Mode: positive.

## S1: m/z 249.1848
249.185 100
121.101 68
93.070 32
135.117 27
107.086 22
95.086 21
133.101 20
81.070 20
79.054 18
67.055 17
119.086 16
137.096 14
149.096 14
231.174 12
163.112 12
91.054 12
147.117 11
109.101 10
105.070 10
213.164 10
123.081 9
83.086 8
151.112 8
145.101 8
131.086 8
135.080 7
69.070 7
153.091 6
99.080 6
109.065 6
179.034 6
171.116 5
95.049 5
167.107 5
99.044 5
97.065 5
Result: Composition C16H25O2+; not identified further. tR 4.6 min.
Fragment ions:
  m/z 249.185 C16H25O2+ (precursor)
  m/z 231.174 C16H23O+ (H2O lost)
  m/z 213.164 C16H21+ (2 H2O lost)
  m/z 171.116 C13H15+ (C3H10O2 lost)
  m/z 167.107 C10H15O2+ (C6H10 lost)
  m/z 163.112 C11H15O+ (C5H10O lost)
  m/z 153.091 C9H13O2+ (C7H12 lost)
  m/z 151.112 C10H15O+ (C6H10O lost)
  m/z 149.096 C10H13O+
  m/z 147.117 C11H15+
  m/z 145.101 C11H13+
  m/z 137.096 C9H13O+
  m/z 135.117 C10H15+
  m/z 135.080 C9H11O+
  m/z 133.101 C10H13+
  m/z 131.086 C10H11+
  m/z 123.081 C8H11O+
  m/z 121.101 C9H13+
  m/z 119.086 C9H11+
  m/z 109.101 C8H13+
  m/z 109.065 C7H9O+
  m/z 107.086 C8H11+
  m/z 105.070 C8H9+
  m/z 99.080 C6H11O+
  m/z 99.044 C5H7O2+
  m/z 97.065 C6H9O+
  m/z 95.086 C7H11+
  m/z 95.049 C6H7O+
  m/z 93.070 C7H9+
  m/z 91.054 C7H7+
  m/z 83.086 C6H11+
  m/z 81.070 C6H9+
  m/z 79.054 C6H7+
  m/z 69.070 C5H9+
  m/z 67.055 C5H7+

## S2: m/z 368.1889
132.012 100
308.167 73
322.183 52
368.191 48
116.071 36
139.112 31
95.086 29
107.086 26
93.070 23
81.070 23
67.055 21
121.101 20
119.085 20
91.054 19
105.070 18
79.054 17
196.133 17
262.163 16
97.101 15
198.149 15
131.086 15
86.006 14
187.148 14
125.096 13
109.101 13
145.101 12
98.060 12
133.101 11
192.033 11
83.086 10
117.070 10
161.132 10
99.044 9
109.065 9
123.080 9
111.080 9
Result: Ion C19H30NO4S+, likely [M+H]+ of C19H29NO4S; structure open. tR 4.6 min.
Fragment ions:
  m/z 368.191 C19H30NO4S+ (precursor)
  m/z 322.183 C18H28NO2S+ (CH2O2 lost)
  m/z 308.167 C17H26NO2S+ (C2H4O2 lost)
  m/z 262.163 C16H24NS+
  m/z 198.149 C11H20NO2+
  m/z 196.133 C11H18NO2+
  m/z 192.033 C6H10NO4S+
  m/z 187.148 C14H19+
  m/z 161.132 C12H17+
  m/z 145.101 C11H13+
  m/z 139.112 C9H15O+
  m/z 133.101 C10H13+
  m/z 132.012 C4H6NO2S+
  m/z 131.086 C10H11+
  m/z 125.096 C8H13O+
  m/z 123.080 C8H11O+
  m/z 121.101 C9H13+
  m/z 119.085 C9H11+
  m/z 117.070 C9H9+
  m/z 116.071 C5H10NO2+
  m/z 111.080 C7H11O+
  m/z 109.101 C8H13+
  m/z 109.065 C7H9O+
  m/z 107.086 C8H11+
  m/z 105.070 C8H9+
  m/z 99.044 C5H7O2+
  m/z 98.060 C5H8NO+
  m/z 97.101 C7H13+
  m/z 95.086 C7H11+
  m/z 93.070 C7H9+
  m/z 91.054 C7H7+
  m/z 86.006 C3H4NS+
  m/z 83.086 C6H11+
  m/z 81.070 C6H9+
  m/z 79.054 C6H7+
  m/z 67.055 C5H7+

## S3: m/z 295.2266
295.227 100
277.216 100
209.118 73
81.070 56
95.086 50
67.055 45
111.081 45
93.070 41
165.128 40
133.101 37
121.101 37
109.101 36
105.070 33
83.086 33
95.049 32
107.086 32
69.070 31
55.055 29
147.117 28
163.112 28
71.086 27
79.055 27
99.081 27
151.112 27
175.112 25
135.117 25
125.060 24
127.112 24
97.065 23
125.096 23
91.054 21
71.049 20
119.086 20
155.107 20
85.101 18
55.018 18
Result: Ion C18H31O3+, likely [M+H]+ of C18H30O3; structure open. Likely class: Fatty Acyls. tR 4.6 min.
Fragment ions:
  m/z 295.227 C18H31O3+ (precursor)
  m/z 277.216 C18H29O2+ (H2O lost)
  m/z 209.118 C12H17O3+ (C6H14 lost)
  m/z 165.128 C11H17O+
  m/z 163.112 C11H15O+
  m/z 155.107 C9H15O2+
  m/z 151.112 C10H15O+
  m/z 147.117 C11H15+
  m/z 135.117 C10H15+
  m/z 133.101 C10H13+
  m/z 127.112 C8H15O+
  m/z 125.096 C8H13O+
  m/z 125.060 C7H9O2+
  m/z 121.101 C9H13+
  m/z 119.086 C9H11+
  m/z 111.081 C7H11O+
  m/z 109.101 C8H13+
  m/z 107.086 C8H11+
  m/z 105.070 C8H9+
  m/z 99.081 C6H11O+
  m/z 97.065 C6H9O+
  m/z 95.086 C7H11+
  m/z 95.049 C6H7O+
  m/z 93.070 C7H9+
  m/z 91.054 C7H7+
  m/z 85.101 C6H13+
  m/z 83.086 C6H11+
  m/z 81.070 C6H9+
  m/z 79.055 C6H7+
  m/z 71.086 C5H11+
  m/z 71.049 C4H7O+
  m/z 69.070 C5H9+
  m/z 67.055 C5H7+
  m/z 55.055 C4H7+
  m/z 55.018 C3H3O+

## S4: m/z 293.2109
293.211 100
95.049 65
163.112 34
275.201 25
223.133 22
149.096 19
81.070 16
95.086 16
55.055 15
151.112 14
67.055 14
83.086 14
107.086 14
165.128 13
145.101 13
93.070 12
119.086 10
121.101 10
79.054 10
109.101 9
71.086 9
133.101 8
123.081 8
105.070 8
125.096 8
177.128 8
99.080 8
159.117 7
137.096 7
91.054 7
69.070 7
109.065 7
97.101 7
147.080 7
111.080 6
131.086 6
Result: Composition C18H29O3+; not identified further. tR 4.7 min.
Fragment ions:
  m/z 293.211 C18H29O3+ (precursor)
  m/z 275.201 C18H27O2+ (H2O lost)
  m/z 223.133 C13H19O3+ (C5H10 lost)
  m/z 177.128 C12H17O+
  m/z 165.128 C11H17O+
  m/z 163.112 C11H15O+
  m/z 159.117 C12H15+
  m/z 151.112 C10H15O+
  m/z 149.096 C10H13O+
  m/z 147.080 C10H11O+
  m/z 145.101 C11H13+
  m/z 137.096 C9H13O+
  m/z 133.101 C10H13+
  m/z 131.086 C10H11+
  m/z 125.096 C8H13O+
  m/z 123.081 C8H11O+
  m/z 121.101 C9H13+
  m/z 119.086 C9H11+
  m/z 111.080 C7H11O+
  m/z 109.101 C8H13+
  m/z 109.065 C7H9O+
  m/z 107.086 C8H11+
  m/z 105.070 C8H9+
  m/z 99.080 C6H11O+
  m/z 97.101 C7H13+
  m/z 95.086 C7H11+
  m/z 95.049 C6H7O+
  m/z 93.070 C7H9+
  m/z 91.054 C7H7+
  m/z 83.086 C6H11+
  m/z 81.070 C6H9+
  m/z 79.054 C6H7+
  m/z 71.086 C5H11+
  m/z 69.070 C5H9+
  m/z 67.055 C5H7+
  m/z 55.055 C4H7+

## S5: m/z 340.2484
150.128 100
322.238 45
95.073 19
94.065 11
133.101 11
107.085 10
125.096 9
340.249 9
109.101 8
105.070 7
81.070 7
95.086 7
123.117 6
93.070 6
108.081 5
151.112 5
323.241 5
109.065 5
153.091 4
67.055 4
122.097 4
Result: Ion C19H34NO4+, likely [M+H]+ of C19H33NO4; structure open. tR 4.7 min.
Fragment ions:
  m/z 340.249 C19H34NO4+ (precursor)
  m/z 322.238 C19H32NO3+ (H2O lost)
  m/z 153.091 C9H13O2+
  m/z 151.112 C10H15O+
  m/z 150.128 C10H16N+
  m/z 133.101 C10H13+
  m/z 125.096 C8H13O+
  m/z 123.117 C9H15+
  m/z 109.101 C8H13+
  m/z 109.065 C7H9O+
  m/z 108.081 C7H10N+
  m/z 107.085 C8H11+
  m/z 105.070 C8H9+
  m/z 95.086 C7H11+
  m/z 94.065 C6H8N+
  m/z 93.070 C7H9+
  m/z 81.070 C6H9+

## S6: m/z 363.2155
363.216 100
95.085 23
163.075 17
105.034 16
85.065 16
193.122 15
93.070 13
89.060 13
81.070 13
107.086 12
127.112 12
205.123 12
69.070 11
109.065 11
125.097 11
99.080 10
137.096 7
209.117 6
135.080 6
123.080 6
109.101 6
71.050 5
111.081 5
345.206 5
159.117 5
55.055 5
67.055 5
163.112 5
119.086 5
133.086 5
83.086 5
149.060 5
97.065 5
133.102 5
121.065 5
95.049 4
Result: Level 4: C21H31O5+. tR 4.7 min.
Fragment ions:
  m/z 363.216 C21H31O5+ (precursor)
  m/z 345.206 C21H29O4+ (H2O lost)
  m/z 209.117 C12H17O3+
  m/z 205.123 C13H17O2+
  m/z 193.122 C12H17O2+
  m/z 163.112 C11H15O+
  m/z 163.075 C10H11O2+
  m/z 159.117 C12H15+
  m/z 149.060 C9H9O2+
  m/z 137.096 C9H13O+
  m/z 135.080 C9H11O+
  m/z 133.102 C10H13+
  m/z 127.112 C8H15O+
  m/z 125.097 C8H13O+
  m/z 123.080 C8H11O+
  m/z 121.065 C8H9O+
  m/z 119.086 C9H11+
  m/z 111.081 C7H11O+
  m/z 109.101 C8H13+
  m/z 109.065 C7H9O+
  m/z 107.086 C8H11+
  m/z 105.034 C7H5O+
  m/z 99.080 C6H11O+
  m/z 97.065 C6H9O+
  m/z 95.085 C7H11+
  m/z 95.049 C6H7O+
  m/z 93.070 C7H9+
  m/z 85.065 C5H9O+
  m/z 83.086 C6H11+
  m/z 81.070 C6H9+
  m/z 71.050 C4H7O+
  m/z 69.070 C5H9+
  m/z 67.055 C5H7+
  m/z 55.055 C4H7+

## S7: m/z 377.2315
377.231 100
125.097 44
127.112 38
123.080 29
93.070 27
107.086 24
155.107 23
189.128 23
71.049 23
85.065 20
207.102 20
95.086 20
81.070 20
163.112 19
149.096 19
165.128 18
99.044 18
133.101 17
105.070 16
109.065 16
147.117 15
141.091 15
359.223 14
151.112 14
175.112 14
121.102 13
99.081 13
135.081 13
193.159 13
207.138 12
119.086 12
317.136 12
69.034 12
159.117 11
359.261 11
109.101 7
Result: Tentative composition C22H33O5+. tR 4.7 min.
Fragment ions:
  m/z 377.231 C22H33O5+ (precursor)
  m/z 359.223 C22H31O4+ (H2O lost)
  m/z 207.138 C13H19O2+
  m/z 207.102 C12H15O3+
  m/z 193.159 C13H21O+
  m/z 189.128 C13H17O+
  m/z 175.112 C12H15O+
  m/z 165.128 C11H17O+
  m/z 163.112 C11H15O+
  m/z 159.117 C12H15+
  m/z 155.107 C9H15O2+
  m/z 151.112 C10H15O+
  m/z 149.096 C10H13O+
  m/z 147.117 C11H15+
  m/z 141.091 C8H13O2+
  m/z 135.081 C9H11O+
  m/z 133.101 C10H13+
  m/z 127.112 C8H15O+
  m/z 125.097 C8H13O+
  m/z 123.080 C8H11O+
  m/z 121.102 C9H13+
  m/z 119.086 C9H11+
  m/z 109.101 C8H13+
  m/z 109.065 C7H9O+
  m/z 107.086 C8H11+
  m/z 105.070 C8H9+
  m/z 99.081 C6H11O+
  m/z 99.044 C5H7O2+
  m/z 95.086 C7H11+
  m/z 93.070 C7H9+
  m/z 85.065 C5H9O+
  m/z 81.070 C6H9+
  m/z 71.049 C4H7O+
  m/z 69.034 C4H5O+

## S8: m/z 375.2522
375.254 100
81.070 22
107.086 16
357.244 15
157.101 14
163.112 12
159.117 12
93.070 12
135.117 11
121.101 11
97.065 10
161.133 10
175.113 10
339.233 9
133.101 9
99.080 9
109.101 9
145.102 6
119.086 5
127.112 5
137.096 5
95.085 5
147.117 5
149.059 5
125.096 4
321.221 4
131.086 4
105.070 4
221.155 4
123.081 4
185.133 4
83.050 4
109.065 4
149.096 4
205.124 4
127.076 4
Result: Ion C23H35O4+, likely [M+H]+ of C23H34O4; structure open. tR 4.7 min.
Fragment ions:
  m/z 375.254 C23H35O4+ (precursor)
  m/z 357.244 C23H33O3+ (H2O lost)
  m/z 339.233 C23H31O2+ (2 H2O lost)
  m/z 321.221 C23H29O+ (3 H2O lost)
  m/z 185.133 C14H17+
  m/z 175.113 C12H15O+
  m/z 163.112 C11H15O+
  m/z 161.133 C12H17+
  m/z 159.117 C12H15+
  m/z 157.101 C12H13+
  m/z 149.096 C10H13O+
  m/z 149.059 C9H9O2+
  m/z 147.117 C11H15+
  m/z 145.102 C11H13+
  m/z 137.096 C9H13O+
  m/z 135.117 C10H15+
  m/z 133.101 C10H13+
  m/z 131.086 C10H11+
  m/z 127.112 C8H15O+
  m/z 127.076 C7H11O2+
  m/z 125.096 C8H13O+
  m/z 123.081 C8H11O+
  m/z 121.101 C9H13+
  m/z 119.086 C9H11+
  m/z 109.101 C8H13+
  m/z 109.065 C7H9O+
  m/z 107.086 C8H11+
  m/z 105.070 C8H9+
  m/z 99.080 C6H11O+
  m/z 97.065 C6H9O+
  m/z 95.085 C7H11+
  m/z 93.070 C7H9+
  m/z 83.050 C5H7O+
  m/z 81.070 C6H9+

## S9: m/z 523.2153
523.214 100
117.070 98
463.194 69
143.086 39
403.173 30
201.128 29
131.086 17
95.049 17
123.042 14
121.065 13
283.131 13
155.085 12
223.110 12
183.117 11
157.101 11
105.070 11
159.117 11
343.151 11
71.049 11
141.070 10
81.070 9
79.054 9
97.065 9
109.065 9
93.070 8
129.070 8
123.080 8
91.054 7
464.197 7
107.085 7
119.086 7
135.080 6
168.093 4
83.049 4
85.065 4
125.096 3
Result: Ion C24H36NaO11+, likely [M+Na]+ of C24H36O11; structure open. tR 4.7 min.
Fragment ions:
  m/z 523.214 C24H36NaO11+ (precursor)
  m/z 463.194 C22H32NaO9+ (C2H4O2 lost)
  m/z 403.173 C20H28NaO7+
  m/z 343.151 C18H24NaO5+
  m/z 283.131 C16H20NaO3+
  m/z 223.110 C14H16NaO+
  m/z 201.128 C14H17O+
  m/z 183.117 C14H15+
  m/z 159.117 C12H15+
  m/z 157.101 C12H13+
  m/z 155.085 C12H11+
  m/z 143.086 C11H11+
  m/z 141.070 C11H9+
  m/z 135.080 C9H11O+
  m/z 131.086 C10H11+
  m/z 129.070 C10H9+
  m/z 123.080 C8H11O+
  m/z 123.042 C5H8NaO2+
  m/z 121.065 C8H9O+
  m/z 119.086 C9H11+
  m/z 117.070 C9H9+
  m/z 109.065 C7H9O+
  m/z 107.085 C8H11+
  m/z 105.070 C8H9+
  m/z 97.065 C6H9O+
  m/z 95.049 C6H7O+
  m/z 93.070 C7H9+
  m/z 91.054 C7H7+
  m/z 81.070 C6H9+
  m/z 79.054 C6H7+
  m/z 71.049 C4H7O+

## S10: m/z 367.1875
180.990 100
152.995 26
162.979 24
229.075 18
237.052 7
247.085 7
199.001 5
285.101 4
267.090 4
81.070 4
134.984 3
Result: Ion C16H32O7P+, likely [M+H]+ of C16H31O7P; structure open. Likely class: Organic phosphonic acids and derivatives. tR 4.7 min.
Chance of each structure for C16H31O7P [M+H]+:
  CCCCOC(=O)CC(C(=O)O)P(=O)(OCCCC)OCCCC (in silico): 0.07
  CCCCOC(=O)CC(C(=O)OCCCC)P(=O)(OCC)OCC (in silico): 0.05
  something else: 0.88
Fragment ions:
  m/z 237.052 C8H14O6P+
  m/z 199.001 C4H8O7P+
  m/z 180.990 C4H6O6P+
  m/z 162.979 C4H4O5P+
  m/z 152.995 C3H6O5P+

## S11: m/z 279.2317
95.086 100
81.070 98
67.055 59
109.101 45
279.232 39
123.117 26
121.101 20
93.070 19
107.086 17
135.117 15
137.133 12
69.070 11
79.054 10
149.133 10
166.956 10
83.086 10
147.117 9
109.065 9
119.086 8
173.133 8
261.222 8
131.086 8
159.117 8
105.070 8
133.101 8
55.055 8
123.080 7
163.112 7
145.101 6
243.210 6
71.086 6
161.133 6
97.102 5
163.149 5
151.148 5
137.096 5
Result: Composition C18H31O2+; not identified further. Likely class: Fatty Acyls. tR 4.8 min.
Fragment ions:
  m/z 279.232 C18H31O2+ (precursor)
  m/z 261.222 C18H29O+ (H2O lost)
  m/z 243.210 C18H27+ (2 H2O lost)
  m/z 163.149 C12H19+
  m/z 163.112 C11H15O+
  m/z 161.133 C12H17+
  m/z 151.148 C11H19+
  m/z 149.133 C11H17+
  m/z 147.117 C11H15+
  m/z 145.101 C11H13+
  m/z 137.133 C10H17+
  m/z 137.096 C9H13O+
  m/z 135.117 C10H15+
  m/z 133.101 C10H13+
  m/z 131.086 C10H11+
  m/z 123.117 C9H15+
  m/z 123.080 C8H11O+
  m/z 121.101 C9H13+
  m/z 119.086 C9H11+
  m/z 109.101 C8H13+
  m/z 109.065 C7H9O+
  m/z 107.086 C8H11+
  m/z 105.070 C8H9+
  m/z 97.102 C7H13+
  m/z 95.086 C7H11+
  m/z 93.070 C7H9+
  m/z 83.086 C6H11+
  m/z 81.070 C6H9+
  m/z 79.054 C6H7+
  m/z 71.086 C5H11+
  m/z 69.070 C5H9+
  m/z 67.055 C5H7+
  m/z 55.055 C4H7+

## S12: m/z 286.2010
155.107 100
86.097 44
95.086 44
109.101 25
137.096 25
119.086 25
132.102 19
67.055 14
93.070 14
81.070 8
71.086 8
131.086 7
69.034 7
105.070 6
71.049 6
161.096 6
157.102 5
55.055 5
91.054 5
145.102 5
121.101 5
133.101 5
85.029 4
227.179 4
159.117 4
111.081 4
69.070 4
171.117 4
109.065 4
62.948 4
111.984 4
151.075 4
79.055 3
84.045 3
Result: Composition C15H28NO4+; not identified further. tR 4.8 min.
Fragment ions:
  m/z 159.117 C12H15+
  m/z 157.102 C12H13+
  m/z 155.107 C9H15O2+
  m/z 145.102 C11H13+
  m/z 137.096 C9H13O+
  m/z 133.101 C10H13+
  m/z 132.102 C6H14NO2+
  m/z 131.086 C10H11+
  m/z 121.101 C9H13+
  m/z 119.086 C9H11+
  m/z 109.101 C8H13+
  m/z 105.070 C8H9+
  m/z 95.086 C7H11+
  m/z 93.070 C7H9+
  m/z 91.054 C7H7+
  m/z 86.097 C5H12N+
  m/z 85.029 C4H5O2+
  m/z 81.070 C6H9+
  m/z 71.086 C5H11+
  m/z 71.049 C4H7O+
  m/z 69.034 C4H5O+
  m/z 67.055 C5H7+
  m/z 55.055 C4H7+

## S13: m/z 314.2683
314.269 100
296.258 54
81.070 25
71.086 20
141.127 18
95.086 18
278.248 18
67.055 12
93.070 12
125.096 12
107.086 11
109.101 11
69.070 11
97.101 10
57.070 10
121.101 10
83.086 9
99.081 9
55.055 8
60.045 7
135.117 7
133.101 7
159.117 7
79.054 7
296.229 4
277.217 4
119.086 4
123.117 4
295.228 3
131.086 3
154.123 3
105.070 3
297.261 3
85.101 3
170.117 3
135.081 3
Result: Composition C18H36NO3+; not identified further. tR 4.8 min.
Fragment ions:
  m/z 314.269 C18H36NO3+ (precursor)
  m/z 296.258 C18H34NO2+ (H2O lost)
  m/z 278.248 C18H32NO+ (2 H2O lost)
  m/z 170.117 C9H16NO2+
  m/z 159.117 C12H15+
  m/z 154.123 C9H16NO+
  m/z 141.127 C9H17O+
  m/z 135.117 C10H15+
  m/z 135.081 C9H11O+
  m/z 133.101 C10H13+
  m/z 131.086 C10H11+
  m/z 125.096 C8H13O+
  m/z 123.117 C9H15+
  m/z 121.101 C9H13+
  m/z 119.086 C9H11+
  m/z 109.101 C8H13+
  m/z 107.086 C8H11+
  m/z 105.070 C8H9+
  m/z 99.081 C6H11O+
  m/z 97.101 C7H13+
  m/z 95.086 C7H11+
  m/z 93.070 C7H9+
  m/z 85.101 C6H13+
  m/z 83.086 C6H11+
  m/z 81.070 C6H9+
  m/z 79.054 C6H7+
  m/z 71.086 C5H11+
  m/z 69.070 C5H9+
  m/z 67.055 C5H7+
  m/z 60.045 C2H6NO+
  m/z 57.070 C4H9+
  m/z 55.055 C4H7+

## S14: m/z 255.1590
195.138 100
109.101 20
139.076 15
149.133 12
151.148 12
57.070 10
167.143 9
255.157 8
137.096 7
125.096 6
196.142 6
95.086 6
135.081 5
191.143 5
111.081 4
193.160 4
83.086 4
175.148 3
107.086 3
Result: Composition C14H23O4+; not identified further. tR 4.8 min.
Fragment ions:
  m/z 255.157 C14H23O4+ (precursor)
  m/z 195.138 C12H19O2+ (C2H4O2 lost)
  m/z 191.143 C13H19O+ (CH2O2 + H2O lost)
  m/z 167.143 C11H19O+ (C3H4O3 lost)
  m/z 151.148 C11H19+
  m/z 149.133 C11H17+
  m/z 139.076 C8H11O2+
  m/z 137.096 C9H13O+
  m/z 135.081 C9H11O+
  m/z 125.096 C8H13O+
  m/z 111.081 C7H11O+
  m/z 109.101 C8H13+
  m/z 95.086 C7H11+
  m/z 57.070 C4H9+

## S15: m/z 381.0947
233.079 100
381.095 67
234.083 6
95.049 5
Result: Unassigned. tR 4.8 min.

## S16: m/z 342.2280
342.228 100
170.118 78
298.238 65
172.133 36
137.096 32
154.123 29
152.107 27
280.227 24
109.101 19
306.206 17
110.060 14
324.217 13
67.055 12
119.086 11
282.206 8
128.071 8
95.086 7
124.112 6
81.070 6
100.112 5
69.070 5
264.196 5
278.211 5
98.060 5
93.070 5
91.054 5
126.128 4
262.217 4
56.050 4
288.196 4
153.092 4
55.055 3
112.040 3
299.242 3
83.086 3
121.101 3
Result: Composition C18H32NO5+; not identified further. tR 4.8 min.
Fragment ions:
  m/z 342.228 C18H32NO5+ (precursor)
  m/z 324.217 C18H30NO4+ (H2O lost)
  m/z 306.206 C18H28NO3+ (2 H2O lost)
  m/z 298.238 C17H32NO3+ (CO2 lost)
  m/z 288.196 C18H26NO2+ (3 H2O lost)
  m/z 282.206 C16H28NO3+ (C2H4O2 lost)
  m/z 280.227 C17H30NO2+ (CH2O3 lost)
  m/z 278.211 C17H28NO2+ (CH2O2 + H2O lost)
  m/z 264.196 C16H26NO2+ (C2H6O3 lost)
  m/z 262.217 C17H28NO+ (CH4O4 lost)
  m/z 172.133 C9H18NO2+
  m/z 170.118 C9H16NO2+
  m/z 154.123 C9H16NO+
  m/z 153.092 C9H13O2+
  m/z 152.107 C9H14NO+
  m/z 137.096 C9H13O+
  m/z 128.071 C6H10NO2+
  m/z 126.128 C8H16N+
  m/z 124.112 C8H14N+
  m/z 119.086 C9H11+
  m/z 112.040 C5H6NO2+
  m/z 110.060 C6H8NO+
  m/z 109.101 C8H13+
  m/z 100.112 C6H14N+
  m/z 98.060 C5H8NO+
  m/z 95.086 C7H11+
  m/z 93.070 C7H9+
  m/z 91.054 C7H7+
  m/z 81.070 C6H9+
  m/z 69.070 C5H9+
  m/z 67.055 C5H7+
  m/z 56.050 C3H6N+
  m/z 55.055 C4H7+

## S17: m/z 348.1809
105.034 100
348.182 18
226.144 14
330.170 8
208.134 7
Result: Composition C19H26NO5+; not identified further. tR 4.8 min.
Fragment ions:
  m/z 348.182 C19H26NO5+ (precursor)
  m/z 330.170 C19H24NO4+ (H2O lost)
  m/z 226.144 C12H20NO3+
  m/z 208.134 C12H18NO2+
  m/z 105.034 C7H5O+

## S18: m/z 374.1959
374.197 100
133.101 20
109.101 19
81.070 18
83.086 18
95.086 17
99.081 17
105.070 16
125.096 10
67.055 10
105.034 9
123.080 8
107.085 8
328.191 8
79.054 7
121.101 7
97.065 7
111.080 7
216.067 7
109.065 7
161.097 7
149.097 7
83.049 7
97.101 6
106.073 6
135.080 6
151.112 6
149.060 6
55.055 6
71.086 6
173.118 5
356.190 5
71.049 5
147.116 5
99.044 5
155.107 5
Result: Composition C21H28NO5+; not identified further. tR 4.9 min.
Chance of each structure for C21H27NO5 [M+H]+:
  CC=CCC(C)CC(C)C(=O)C1=C(O)C(C(O)c2ccc(O)cc2)N=C1O: 0.16
  something else: 0.84
Fragment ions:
  m/z 374.197 C21H28NO5+ (precursor)
  m/z 328.191 C20H26NO3+ (CH2O2 lost)
  m/z 173.118 C9H17O3+
  m/z 161.097 C11H13O+
  m/z 155.107 C9H15O2+
  m/z 151.112 C10H15O+
  m/z 149.097 C10H13O+
  m/z 149.060 C9H9O2+
  m/z 147.116 C11H15+
  m/z 135.080 C9H11O+
  m/z 133.101 C10H13+
  m/z 125.096 C8H13O+
  m/z 123.080 C8H11O+
  m/z 121.101 C9H13+
  m/z 111.080 C7H11O+
  m/z 109.101 C8H13+
  m/z 109.065 C7H9O+
  m/z 107.085 C8H11+
  m/z 105.070 C8H9+
  m/z 105.034 C7H5O+
  m/z 99.081 C6H11O+
  m/z 99.044 C5H7O2+
  m/z 97.101 C7H13+
  m/z 97.065 C6H9O+
  m/z 95.086 C7H11+
  m/z 83.086 C6H11+
  m/z 83.049 C5H7O+
  m/z 81.070 C6H9+
  m/z 79.054 C6H7+
  m/z 71.086 C5H11+
  m/z 71.049 C4H7O+
  m/z 67.055 C5H7+
  m/z 55.055 C4H7+

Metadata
Source: Homo sapiens
Acquired on: Q Exactive
Swab type: S2
Method: C18 RP-UHPLC Q Exactive positive
Material: feces
Extract: 50% methanol
Study: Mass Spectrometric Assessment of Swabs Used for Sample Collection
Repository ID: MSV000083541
